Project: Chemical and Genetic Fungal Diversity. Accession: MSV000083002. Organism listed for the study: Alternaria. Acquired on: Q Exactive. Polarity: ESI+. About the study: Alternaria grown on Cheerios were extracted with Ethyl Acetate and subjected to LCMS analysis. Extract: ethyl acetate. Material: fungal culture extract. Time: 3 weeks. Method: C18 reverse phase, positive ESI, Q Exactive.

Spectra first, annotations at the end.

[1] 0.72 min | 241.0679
high at m/z 181.0468 [C7H10NaO4+] 241.0676 [C9H14NaO6+ precursor].
mid at m/z 199.1154.
low at m/z 69.0699 [C5H9+] 81.0696 [C6H9+] 95.0852 [C7H11+] 121.1008 137.0233 [C7H5O3+] 159.9686 163.0371 [C7H8NaO3+] 169.0047 177.9788 180.0652 197.0806 198.1117 200.1169 204.1129 223.0574 [C9H12NaO5+].
[2] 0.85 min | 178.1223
high at m/z 178.1221 [C11H16NO+ precursor].
mid at m/z 58.0653 [C3H8N+] 119.0489 [C8H7O+] 133.0645 [C9H9O+] 149.0594 161.0593.
low at m/z 91.0540 [C7H7+] 105.0697 [C8H9+] 107.0489 [C7H7O+] 125.0595 135.0438 136.0754 [C8H10NO+] 137.0594 138.0547 143.0700 150.0908 [C9H12NO+] 160.0387 160.0753.
[3] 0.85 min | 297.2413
high at m/z 67.0542 [C5H7+] 71.0854 [C5H11+] 81.0698 [C6H9+] 95.0854 [C7H11+] 99.0803 [C6H11O+] 109.1010 [C8H13+] 173.0543 202.9999 233.0104 235.0903 249.1065 256.0273 275.0205 279.2312 [C18H31O2+].
mid at m/z 69.0698 [C5H9+] 97.1010 [C7H13+] 121.1010 [C9H13+] 232.9279.
[4] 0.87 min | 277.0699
high at m/z 203.0699 [C12H11O3+] 231.0647 [C13H11O4+] 259.0597 [C14H11O5+].
mid at m/z 74.0963 81.0696 [C6H9+] 107.0854 163.1477 175.0750 [C11H11O2+] 205.0854 [C12H13O3+] 232.0685 233.0802 [C13H13O4+] 277.0697 [C14H13O6+ precursor].
low at m/z 67.0542 [C5H7+] 93.0697 [C7H9+] 95.0853 121.1009 177.0907 [C11H13O2+] 260.0638.
[5] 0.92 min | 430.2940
high at m/z 214.1069 [C10H16NO4+] 412.2835 [C26H38NO3+].
mid at m/z 170.1171 [C9H16NO2+] 182.1173 [C10H16NO2+] 340.2259 [C22H30NO2+] 358.2367 [C22H32NO3+] 394.2732 [C26H36NO2+] 413.2847 430.2943 [C26H40NO4+ precursor].
low at m/z 97.0646 [C6H9O+] 119.0853 [C9H11+] 161.1321 [C12H17+] 196.0966 [C10H14NO3+] 196.1329 [C11H18NO2+] 215.1098 225.1634 [C17H21+] 259.0475 271.2044.

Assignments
1 (241.0679): Ion C9H14NaO6+, likely [M+Na]+ of C9H14O6; structure open.
2 (178.1223): The ion is C11H16NO+.
Chance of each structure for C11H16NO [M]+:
  (2-formylphenyl)methyl-trimethylazanium, C[N+](C)(C)Cc1ccccc1C=O (0.25)
  trimethyl(phenacyl)azanium, C[N+](C)(C)CC(=O)c1ccccc1 (0.04)
  (3-formylphenyl)methyl-trimethylazanium, C[N+](C)(C)Cc1cccc(C=O)c1 (0.03)
  something else (0.68)
3 (297.2413): The ion is C18H33O3+.
4 (277.0699): Ion C14H13O6+, likely [M+H]+ of C14H12O6; structure open. Confidence 0.96.
5 (430.2940): [M+H]+ of C26H39NO4; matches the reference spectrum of CCC(C)c1c(O)c(C(=O)C2C3C(C)CC(C)CC3C=CC2C2(C)OC2C)c(O)n1C.
